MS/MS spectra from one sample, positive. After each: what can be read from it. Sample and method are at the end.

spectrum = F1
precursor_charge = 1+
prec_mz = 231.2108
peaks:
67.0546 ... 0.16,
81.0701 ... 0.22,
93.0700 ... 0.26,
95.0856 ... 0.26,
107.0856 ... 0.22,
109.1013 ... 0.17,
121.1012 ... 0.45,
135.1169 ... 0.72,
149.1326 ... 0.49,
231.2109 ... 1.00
Composition C17H27+; not identified further. It comes off at 11.6 min.
Ranked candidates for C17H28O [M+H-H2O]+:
- OC1(C2CCC3CCCCC3C2)C2CCCCC21: 5%
- 8-(cyclohepten-1-yl)spiro[4.5]decan-8-ol, OC1(C2=CCCCCC2)CCC2(CCCC2)CC1: 5%
- di(cycloocten-1-yl)methanol, OC(C1=CCCCCCC1)C1=CCCCCCC1: 4%
- none of these: 86%
Peaks:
- 67.0546: C5H7+ (C12H20 lost)
- 81.0701: C6H9+ (C11H18 lost)
- 93.0700: C7H9+ (C10H18 lost)
- 95.0856: C7H11+ (C10H16 lost)
- 107.0856: C8H11+ (C9H16 lost)
- 109.1013: C8H13+ (C9H14 lost)
- 121.1012: C9H13+ (C8H14 lost)
- 135.1169: C10H15+ (C7H12 lost)
- 149.1326: C11H17+ (C6H10 lost)
- 231.2109: C17H27+ (precursor)

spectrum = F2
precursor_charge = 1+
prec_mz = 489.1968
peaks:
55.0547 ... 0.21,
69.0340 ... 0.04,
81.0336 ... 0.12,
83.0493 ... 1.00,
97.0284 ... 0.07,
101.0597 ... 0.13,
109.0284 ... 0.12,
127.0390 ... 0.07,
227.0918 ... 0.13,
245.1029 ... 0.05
Composition C22H33O12+; not identified further. It comes off at 11.6 min.
Peaks:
- 55.0547: C4H7+
- 81.0336: C5H5O+
- 83.0493: C5H7O+
- 97.0284: C5H5O2+
- 101.0597: C5H9O2+
- 109.0284: C6H5O2+
- 127.0390: C6H7O3+
- 227.0918: C11H15O5+
- 245.1029: C11H17O6+

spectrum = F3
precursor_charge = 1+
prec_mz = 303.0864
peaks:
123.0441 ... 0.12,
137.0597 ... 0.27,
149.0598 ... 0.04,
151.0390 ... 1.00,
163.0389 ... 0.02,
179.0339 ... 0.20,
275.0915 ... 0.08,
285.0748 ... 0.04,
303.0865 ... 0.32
Ion C16H15O6+, likely [M+H]+ of C16H14O6; structure open. Likely class: Isoflavonoids. It comes off at 11.8 min.
Ranked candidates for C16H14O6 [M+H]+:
- Isoferreirin, COc1cc(O)ccc1C1COc2cc(O)cc(O)c2C1=O: 14%
- ferreirin, COc1ccc(C2COc3cc(O)cc(O)c3C2=O)c(O)c1: 12%
- secundiflorol H, COc1ccc(C2COc3cc(O)cc(O)c3C2=O)cc1O: 5%
- COc1cc(C2COc3cc(O)cc(O)c3C2=O)ccc1O: 4%
- none of these: 65%
Peaks:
- 123.0441: C7H7O2+ (C9H8O4 lost)
- 137.0597: C8H9O2+ (C8H6O4 lost)
- 151.0390: C8H7O3+ (C8H8O3 lost)
- 179.0339: C9H7O4+ (C7H8O2 lost)
- 275.0915: C15H15O5+ (CO lost)
- 303.0865: C16H15O6+ (precursor)

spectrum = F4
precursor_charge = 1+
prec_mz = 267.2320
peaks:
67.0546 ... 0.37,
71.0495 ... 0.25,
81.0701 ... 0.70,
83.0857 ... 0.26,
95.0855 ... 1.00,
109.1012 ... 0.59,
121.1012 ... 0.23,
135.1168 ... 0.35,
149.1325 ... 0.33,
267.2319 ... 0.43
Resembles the [M+H]+ spectrum of FA 18:2;O (m/z 297.2424); the precursor differs by -CH2O. Likely C17H30O2, observed as [M+H]+. The link is tentative. It comes off at 11.6 min.
Peaks:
- 67.0546: C5H7+
- 71.0495: C4H7O+ (C13H24O lost)
- 81.0701: C6H9+ (C11H22O2 lost)
- 83.0857: C6H11+ (C11H20O2 lost)
- 95.0855: C7H11+ (C10H20O2 lost)
- 109.1012: C8H13+ (C9H18O2 lost)
- 121.1012: C9H13+ (C8H18O2 lost)
- 135.1168: C10H15+ (C7H16O2 lost)
- 149.1325: C11H17+ (C6H14O2 lost)
- 267.2319: C17H31O2+ (precursor)

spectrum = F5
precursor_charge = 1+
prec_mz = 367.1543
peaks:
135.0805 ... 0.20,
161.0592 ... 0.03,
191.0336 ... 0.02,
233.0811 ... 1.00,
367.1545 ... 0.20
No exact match. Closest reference: 1-(5,7-dihydroxy-2,2,6-trimethylchromen-8-yl)-3-phenylprop-2-en-1-one, Cc1c(O)c2c(c(C(=O)C=Cc3ccccc3)c1O)OC(C)(C)C=C2 ([M+H]+ 337.1434), shifted by +30.0106 (+CH2O). So [M+H]+ of C22H22O5. The scaffold is a hypothesis. It comes off at 12.0 min.
Peaks:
- 135.0805: C9H11O+
- 161.0592: C10H9O2+
- 191.0336: C10H7O4+ (C12H16O lost)
- 233.0811: C13H13O4+ (C9H10O lost)
- 367.1545: C22H23O5+ (precursor)

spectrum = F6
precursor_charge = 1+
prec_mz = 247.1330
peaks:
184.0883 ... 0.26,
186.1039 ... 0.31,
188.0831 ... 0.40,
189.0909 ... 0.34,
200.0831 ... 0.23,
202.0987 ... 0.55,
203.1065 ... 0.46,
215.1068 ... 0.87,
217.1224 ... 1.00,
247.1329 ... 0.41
Composition C15H19O3+; not identified further. It comes off at 11.1 min.
Peaks:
- 184.0883: C13H12O+•
- 186.1039: C13H14O+•
- 188.0831: C12H12O2+•
- 189.0909: C12H13O2+ (C3H6O lost)
- 200.0831: C13H12O2+•
- 202.0987: C13H14O2+•
- 203.1065: C13H15O2+ (C2H4O lost)
- 215.1068: C14H15O2+ (CH4O lost)
- 217.1224: C14H17O2+ (CH2O lost)
- 247.1329: C15H19O3+ (precursor)

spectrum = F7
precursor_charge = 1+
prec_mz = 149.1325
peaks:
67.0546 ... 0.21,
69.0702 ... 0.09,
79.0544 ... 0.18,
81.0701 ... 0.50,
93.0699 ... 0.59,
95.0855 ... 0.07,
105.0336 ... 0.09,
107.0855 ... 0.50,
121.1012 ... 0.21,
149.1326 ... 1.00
Composition C11H17+; not identified further. Possibly an in-source product of F1. It comes off at 11.6 min.
Peaks:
- 67.0546: C5H7+ (C6H10 lost)
- 69.0702: C5H9+ (C6H8 lost)
- 79.0544: C6H7+ (C5H10 lost)
- 81.0701: C6H9+ (C5H8 lost)
- 93.0699: C7H9+ (C4H8 lost)
- 95.0855: C7H11+ (C4H6 lost)
- 107.0855: C8H11+ (C3H6 lost)
- 121.1012: C9H13+ (C2H4 lost)
- 149.1326: C11H17+ (precursor)

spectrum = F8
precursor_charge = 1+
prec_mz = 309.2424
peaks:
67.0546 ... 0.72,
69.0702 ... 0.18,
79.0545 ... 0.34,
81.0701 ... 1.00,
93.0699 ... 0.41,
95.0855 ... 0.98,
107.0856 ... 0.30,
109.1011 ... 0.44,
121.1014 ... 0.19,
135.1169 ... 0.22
Composition C19H33O3+; not identified further. It comes off at 11.6 min.
Peaks:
- 67.0546: C5H7+
- 69.0702: C5H9+
- 79.0545: C6H7+
- 81.0701: C6H9+
- 93.0699: C7H9+
- 95.0855: C7H11+
- 107.0856: C8H11+
- 109.1011: C8H13+
- 121.1014: C9H13+ (C10H20O3 lost)
- 135.1169: C10H15+ (C9H18O3 lost)

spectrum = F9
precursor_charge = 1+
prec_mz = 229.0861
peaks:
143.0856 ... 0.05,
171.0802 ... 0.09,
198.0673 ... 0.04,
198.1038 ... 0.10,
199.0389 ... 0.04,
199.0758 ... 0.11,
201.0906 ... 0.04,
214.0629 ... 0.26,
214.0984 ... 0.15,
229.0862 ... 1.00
Composition C14H13O3+; not identified further. It comes off at 11.1 min.
Peaks:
- 143.0856: C11H11+ (C3H2O3 lost)
- 171.0802: C12H11O+ (C2H2O2 lost)
- 198.0673: C13H10O2+•
- 199.0389: C12H7O3+ (C2H6 lost)
- 199.0758: C13H11O2+ (CH2O lost)
- 201.0906: C13H13O2+ (CO lost)
- 214.0629: C13H10O3+•
- 229.0862: C14H13O3+ (precursor)

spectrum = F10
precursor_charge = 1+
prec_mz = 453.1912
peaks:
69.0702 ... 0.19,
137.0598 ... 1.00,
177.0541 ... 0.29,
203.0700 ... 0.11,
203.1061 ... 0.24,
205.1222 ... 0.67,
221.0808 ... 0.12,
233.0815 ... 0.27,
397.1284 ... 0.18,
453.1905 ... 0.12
Tentative composition C26H29O7+. It comes off at 12.0 min.
Peaks:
- 69.0702: C5H9+
- 137.0598: C8H9O2+
- 177.0541: C10H9O3+
- 203.0700: C12H11O3+
- 203.1061: C13H15O2+
- 205.1222: C13H17O2+
- 221.0808: C12H13O4+
- 233.0815: C13H13O4+
- 397.1284: C22H21O7+ (C4H8 lost)
- 453.1905: C26H29O7+ (precursor)

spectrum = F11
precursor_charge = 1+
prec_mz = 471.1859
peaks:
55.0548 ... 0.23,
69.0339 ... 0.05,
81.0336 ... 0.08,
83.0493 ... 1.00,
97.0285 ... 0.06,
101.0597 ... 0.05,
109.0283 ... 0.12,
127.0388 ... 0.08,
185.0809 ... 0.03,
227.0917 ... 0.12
Composition C22H31O11+; not identified further. It comes off at 11.7 min.
Peaks:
- 55.0548: C4H7+
- 69.0339: C4H5O+
- 81.0336: C5H5O+
- 83.0493: C5H7O+
- 97.0285: C5H5O2+
- 101.0597: C5H9O2+
- 109.0283: C6H5O2+
- 127.0388: C6H7O3+
- 227.0917: C11H15O5+

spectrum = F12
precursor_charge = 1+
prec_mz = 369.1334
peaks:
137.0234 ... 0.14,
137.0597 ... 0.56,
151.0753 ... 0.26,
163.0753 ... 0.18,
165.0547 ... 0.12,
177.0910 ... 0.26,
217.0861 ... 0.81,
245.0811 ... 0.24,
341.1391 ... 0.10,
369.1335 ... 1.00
Ion C21H21O6+, likely [M+H]+ of C21H20O6; structure open. Likely class: Isoflavonoids. It comes off at 11.6 min.
Peaks:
- 137.0234: C7H5O3+
- 137.0597: C8H9O2+
- 151.0753: C9H11O2+
- 163.0753: C10H11O2+
- 165.0547: C9H9O3+
- 177.0910: C11H13O2+ (C10H8O4 lost)
- 217.0861: C13H13O3+ (C8H8O3 lost)
- 245.0811: C14H13O4+ (C7H8O2 lost)
- 341.1391: C20H21O5+ (CO lost)
- 369.1335: C21H21O6+ (precursor)

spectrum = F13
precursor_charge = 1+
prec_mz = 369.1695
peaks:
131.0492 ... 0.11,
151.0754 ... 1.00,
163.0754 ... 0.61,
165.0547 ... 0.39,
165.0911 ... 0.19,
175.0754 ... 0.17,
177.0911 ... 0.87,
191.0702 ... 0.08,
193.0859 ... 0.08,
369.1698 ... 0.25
Composition C22H25O5+; not identified further. It comes off at 11.3 min.
Peaks:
- 131.0492: C9H7O+
- 151.0754: C9H11O2+
- 163.0754: C10H11O2+
- 165.0547: C9H9O3+
- 165.0911: C10H13O2+
- 175.0754: C11H11O2+ (C11H14O3 lost)
- 177.0911: C11H13O2+ (C11H12O3 lost)
- 191.0702: C11H11O3+ (C11H14O2 lost)
- 193.0859: C11H13O3+ (C11H12O2 lost)
- 369.1698: C22H25O5+ (precursor)

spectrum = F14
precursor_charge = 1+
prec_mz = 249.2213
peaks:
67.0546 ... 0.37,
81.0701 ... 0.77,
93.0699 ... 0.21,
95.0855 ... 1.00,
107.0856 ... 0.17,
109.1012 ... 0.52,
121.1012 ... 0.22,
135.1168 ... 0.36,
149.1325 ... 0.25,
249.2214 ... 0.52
Composition C17H29O+; not identified further. It comes off at 11.6 min.
Peaks:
- 67.0546: C5H7+ (C12H22O lost)
- 81.0701: C6H9+ (C11H20O lost)
- 93.0699: C7H9+ (C10H20O lost)
- 95.0855: C7H11+ (C10H18O lost)
- 107.0856: C8H11+ (C9H18O lost)
- 109.1012: C8H13+ (C9H16O lost)
- 121.1012: C9H13+ (C8H16O lost)
- 135.1168: C10H15+ (C7H14O lost)
- 149.1325: C11H17+ (C6H12O lost)
- 249.2214: C17H29O+ (precursor)

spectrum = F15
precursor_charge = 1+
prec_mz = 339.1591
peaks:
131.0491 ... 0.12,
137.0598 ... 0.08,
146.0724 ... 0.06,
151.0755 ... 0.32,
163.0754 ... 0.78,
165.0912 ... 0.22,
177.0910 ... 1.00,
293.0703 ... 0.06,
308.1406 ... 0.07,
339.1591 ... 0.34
Composition C21H23O4+; not identified further. It comes off at 11.4 min.
Peaks:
- 131.0491: C9H7O+
- 137.0598: C8H9O2+
- 151.0755: C9H11O2+ (C12H12O2 lost)
- 163.0754: C10H11O2+ (C11H12O2 lost)
- 165.0912: C10H13O2+ (C11H10O2 lost)
- 177.0910: C11H13O2+ (C10H10O2 lost)
- 339.1591: C21H23O4+ (precursor)

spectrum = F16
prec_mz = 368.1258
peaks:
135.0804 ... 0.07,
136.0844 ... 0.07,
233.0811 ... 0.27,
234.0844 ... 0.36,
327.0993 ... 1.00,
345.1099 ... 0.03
Unassigned. It comes off at 11.9 min.

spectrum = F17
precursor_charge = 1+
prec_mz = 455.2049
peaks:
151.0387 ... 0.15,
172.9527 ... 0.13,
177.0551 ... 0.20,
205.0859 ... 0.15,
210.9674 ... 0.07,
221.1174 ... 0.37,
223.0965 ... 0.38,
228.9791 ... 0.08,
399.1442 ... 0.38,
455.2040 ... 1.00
Unknown. It comes off at 11.3 min.

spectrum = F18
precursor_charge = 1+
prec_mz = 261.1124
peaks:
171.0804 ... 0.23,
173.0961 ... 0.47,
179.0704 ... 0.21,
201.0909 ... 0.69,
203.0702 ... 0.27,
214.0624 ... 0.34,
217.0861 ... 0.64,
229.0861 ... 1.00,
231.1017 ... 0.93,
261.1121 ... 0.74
Composition C15H17O4+; not identified further. It comes off at 11.1 min.
Peaks:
- 171.0804: C12H11O+ (C3H6O3 lost)
- 173.0961: C12H13O+ (C3H4O3 lost)
- 179.0704: C10H11O3+ (C5H6O lost)
- 201.0909: C13H13O2+ (C2H4O2 lost)
- 203.0702: C12H11O3+ (C3H6O lost)
- 214.0624: C13H10O3+•
- 217.0861: C13H13O3+ (C2H4O lost)
- 229.0861: C14H13O3+ (CH4O lost)
- 231.1017: C14H15O3+ (CH2O lost)
- 261.1121: C15H17O4+ (precursor)

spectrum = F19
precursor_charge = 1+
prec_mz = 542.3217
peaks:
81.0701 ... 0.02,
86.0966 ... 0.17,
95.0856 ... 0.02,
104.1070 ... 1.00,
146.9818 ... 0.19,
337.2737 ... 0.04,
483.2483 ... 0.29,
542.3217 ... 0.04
Composition C26H50NNaO7P+; not identified further. Likely class: Glycerophospholipids. It comes off at 11.3 min.
Peaks:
- 86.0966: C5H12N+
- 104.1070: C5H14NO+
- 146.9818: C2H5NaO4P+
- 483.2483: C23H41NaO7P+ (C3H9N lost)
- 542.3217: C26H50NNaO7P+ (precursor)

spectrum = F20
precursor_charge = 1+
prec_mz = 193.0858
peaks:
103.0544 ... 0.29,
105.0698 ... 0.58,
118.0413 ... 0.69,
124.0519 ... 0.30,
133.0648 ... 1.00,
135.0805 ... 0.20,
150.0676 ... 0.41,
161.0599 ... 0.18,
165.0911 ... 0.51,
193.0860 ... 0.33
Composition C11H13O3+; not identified further. It comes off at 11.5 min.
Peaks:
- 103.0544: C8H7+ (C3H6O3 lost)
- 105.0698: C8H9+ (C3H4O3 lost)
- 118.0413: C8H6O+•
- 124.0519: C7H8O2+•
- 133.0648: C9H9O+ (C2H4O2 lost)
- 135.0805: C9H11O+ (C2H2O2 lost)
- 150.0676: C9H10O2+•
- 161.0599: C10H9O2+ (CH4O lost)
- 165.0911: C10H13O2+ (CO lost)
- 193.0860: C11H13O3+ (precursor)

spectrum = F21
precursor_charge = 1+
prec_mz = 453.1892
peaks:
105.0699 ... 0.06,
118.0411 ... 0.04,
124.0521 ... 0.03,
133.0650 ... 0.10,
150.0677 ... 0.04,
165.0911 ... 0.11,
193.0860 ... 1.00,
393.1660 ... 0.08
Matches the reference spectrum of 2-(4-Allyl-2,6-dimethoxyphenoxy)-1-(3,4-dimethoxyphenyl)propyl acetate. Formula C24H30O7, ion [M+Na]+, structure C=CCc1cc(OC)c(OC(C)C(OC(C)=O)c2ccc(OC)c(OC)c2)c(OC)c1. Class: Benzene and substituted derivatives. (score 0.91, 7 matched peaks). It comes off at 11.5 min.
Peaks:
- 105.0699: C8H9+
- 133.0650: C9H9O+
- 165.0911: C10H13O2+
- 193.0860: C11H13O3+ from *Oc1c(OC)cc(CC=C)cc1OC
- 393.1660: C22H26NaO5+ (C2H4O2 lost)

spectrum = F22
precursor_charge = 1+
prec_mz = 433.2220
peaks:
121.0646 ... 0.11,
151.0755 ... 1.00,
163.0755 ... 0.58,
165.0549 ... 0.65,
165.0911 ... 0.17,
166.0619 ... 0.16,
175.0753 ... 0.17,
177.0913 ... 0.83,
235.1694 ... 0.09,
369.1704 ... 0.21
6-[3-[(3,4-dimethoxyphenyl)methyl]-4-methoxy-2-(methoxymethyl)butyl]-4-methoxy-1,3-benzodioxole, C24H32O7, [M+H]+, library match (level 2). SMILES COCC(Cc1ccc(OC)c(OC)c1)C(COC)Cc1cc(OC)c2c(c1)OCO2. Compound class: Dibenzylbutane lignans. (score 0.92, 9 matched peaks). It comes off at 11.4 min.
Peaks:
- 121.0646: C8H9O+ methoxybenzyl
- 151.0755: C9H11O2+ from *Cc1ccc(OC)c(OC)c1
- 163.0755: C10H11O2+
- 165.0549: C9H9O3+ from *Cc1cc(OC)c2c(c1)OCO2
- 165.0911: C10H13O2+
- 166.0619: C9H10O3+•
- 175.0753: C11H11O2+
- 177.0913: C11H13O2+
- 369.1704: C22H25O5+ (C2H8O2 lost)

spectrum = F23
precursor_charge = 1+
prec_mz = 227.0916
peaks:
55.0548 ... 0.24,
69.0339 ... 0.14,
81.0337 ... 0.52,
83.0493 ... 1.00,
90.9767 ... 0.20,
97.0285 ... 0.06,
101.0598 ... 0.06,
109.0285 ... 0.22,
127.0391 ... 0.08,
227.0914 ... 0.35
Composition C11H15O5+; not identified further. It comes off at 11.7 min.
Peaks:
- 55.0548: C4H7+ (C7H8O5 lost)
- 69.0339: C4H5O+ (C7H10O4 lost)
- 81.0337: C5H5O+ (C6H10O4 lost)
- 83.0493: C5H7O+ (C6H8O4 lost)
- 97.0285: C5H5O2+ (C6H10O3 lost)
- 101.0598: C5H9O2+ (C6H6O3 lost)
- 109.0285: C6H5O2+ (C5H10O3 lost)
- 127.0391: C6H7O3+ (C5H8O2 lost)
- 227.0914: C11H15O5+ (precursor)

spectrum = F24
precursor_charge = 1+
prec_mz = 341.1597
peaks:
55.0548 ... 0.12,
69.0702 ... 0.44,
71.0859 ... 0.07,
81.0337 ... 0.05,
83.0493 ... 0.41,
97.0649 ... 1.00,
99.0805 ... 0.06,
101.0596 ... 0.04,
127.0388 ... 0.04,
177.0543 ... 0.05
Composition C17H25O7+; not identified further. It comes off at 11.9 min.
Peaks:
- 55.0548: C4H7+
- 69.0702: C5H9+
- 71.0859: C5H11+
- 81.0337: C5H5O+
- 83.0493: C5H7O+
- 97.0649: C6H9O+
- 99.0805: C6H11O+
- 101.0596: C5H9O2+
- 127.0388: C6H7O3+
- 177.0543: C10H9O3+ (C7H16O4 lost)

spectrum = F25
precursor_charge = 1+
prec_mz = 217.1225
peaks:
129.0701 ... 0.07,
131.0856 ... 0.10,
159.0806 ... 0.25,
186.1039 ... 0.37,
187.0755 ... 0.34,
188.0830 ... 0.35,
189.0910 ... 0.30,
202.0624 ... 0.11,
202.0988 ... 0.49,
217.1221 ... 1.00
Composition C14H17O2+; not identified further. It comes off at 11.4 min.
Peaks:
- 129.0701: C10H9+ (C4H8O2 lost)
- 131.0856: C10H11+ (C4H6O2 lost)
- 159.0806: C11H11O+ (C3H6O lost)
- 186.1039: C13H14O+•
- 187.0755: C12H11O2+ (C2H6 lost)
- 188.0830: C12H12O2+•
- 189.0910: C12H13O2+ (C2H4 lost)
- 202.0988: C13H14O2+•
- 217.1221: C14H17O2+ (precursor)

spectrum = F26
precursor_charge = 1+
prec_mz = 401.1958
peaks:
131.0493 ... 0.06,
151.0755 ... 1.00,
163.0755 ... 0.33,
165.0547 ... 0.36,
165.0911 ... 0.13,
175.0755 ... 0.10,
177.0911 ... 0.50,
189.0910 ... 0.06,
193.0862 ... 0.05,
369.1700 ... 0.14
Composition C23H29O6+; not identified further. Likely class: Dibenzylbutane lignans. It comes off at 11.4 min.
Peaks:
- 131.0493: C9H7O+
- 151.0755: C9H11O2+
- 163.0755: C10H11O2+
- 165.0547: C9H9O3+
- 165.0911: C10H13O2+
- 175.0755: C11H11O2+
- 177.0911: C11H13O2+
- 189.0910: C12H13O2+
- 193.0862: C11H13O3+
- 369.1700: C22H25O5+ (CH4O lost)

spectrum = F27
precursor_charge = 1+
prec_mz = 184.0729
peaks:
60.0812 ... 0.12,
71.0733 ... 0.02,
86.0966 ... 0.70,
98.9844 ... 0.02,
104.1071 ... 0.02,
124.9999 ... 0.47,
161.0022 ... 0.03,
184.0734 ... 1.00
Composition C5H15NO4P+; not identified further. It comes off at 11.3 min.
Peaks:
- 60.0812: C3H10N+ (C2H5O4P lost)
- 86.0966: C5H12N+ (H3PO4 lost)
- 124.9999: C2H6O4P+ (C3H9N lost)
- 184.0734: C5H15NO4P+ (precursor)

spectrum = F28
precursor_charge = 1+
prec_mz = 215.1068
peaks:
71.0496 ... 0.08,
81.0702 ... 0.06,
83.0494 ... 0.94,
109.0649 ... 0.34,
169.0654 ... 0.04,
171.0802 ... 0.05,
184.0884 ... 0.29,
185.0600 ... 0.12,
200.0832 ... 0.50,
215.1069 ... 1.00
Composition C14H15O2+; not identified further. It comes off at 11.1 min.
Peaks:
- 71.0496: C4H7O+ (C10H8O lost)
- 81.0702: C6H9+ (C8H6O2 lost)
- 83.0494: C5H7O+ (C9H8O lost)
- 109.0649: C7H9O+ (C7H6O lost)
- 169.0654: C12H9O+ (C2H6O lost)
- 171.0802: C12H11O+ (C2H4O lost)
- 184.0884: C13H12O+•
- 185.0600: C12H9O2+ (C2H6 lost)
- 200.0832: C13H12O2+•
- 215.1069: C14H15O2+ (precursor)

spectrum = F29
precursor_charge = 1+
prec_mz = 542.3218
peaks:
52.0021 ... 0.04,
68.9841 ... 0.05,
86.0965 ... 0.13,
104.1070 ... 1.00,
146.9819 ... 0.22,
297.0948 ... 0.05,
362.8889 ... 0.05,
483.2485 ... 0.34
Ion C26H50NNaO7P+, likely [M+Na]+ of C26H50NO7P; structure open. Likely class: Glycerophospholipids. It comes off at 11.6 min.
Peaks:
- 86.0965: C5H12N+
- 104.1070: C5H14NO+
- 146.9819: C2H5NaO4P+
- 483.2485: C23H41NaO7P+ (C3H9N lost)

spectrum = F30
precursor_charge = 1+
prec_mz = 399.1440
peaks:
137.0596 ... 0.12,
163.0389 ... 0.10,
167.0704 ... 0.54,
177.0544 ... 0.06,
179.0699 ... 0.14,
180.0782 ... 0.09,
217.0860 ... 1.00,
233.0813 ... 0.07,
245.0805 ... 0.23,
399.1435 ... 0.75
Tentative composition C22H23O7+. It comes off at 11.8 min.
Peaks:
- 137.0596: C8H9O2+
- 163.0389: C9H7O3+
- 167.0704: C9H11O3+
- 177.0544: C10H9O3+
- 179.0699: C10H11O3+
- 217.0860: C13H13O3+ (C9H10O4 lost)
- 233.0813: C13H13O4+ (C9H10O3 lost)
- 245.0805: C14H13O4+ (C8H10O3 lost)
- 399.1435: C22H23O7+ (precursor)

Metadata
Instrument: Q Exactive
Preparation in this study: Natural product library plates analysed by LC-MS/MS, Q Exactive, positive ionisation mode.
Study design: A library of natural product samples arranged in multi-well plates was profiled by LC-MS/MS in positive mode on a Q Exactive for GNPS spectral library building. No treatment comparison is designed.
Material: natural product library plate
Method: Q Exactive, positive mode
Study: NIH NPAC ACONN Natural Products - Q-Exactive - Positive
Tags: Natural Products
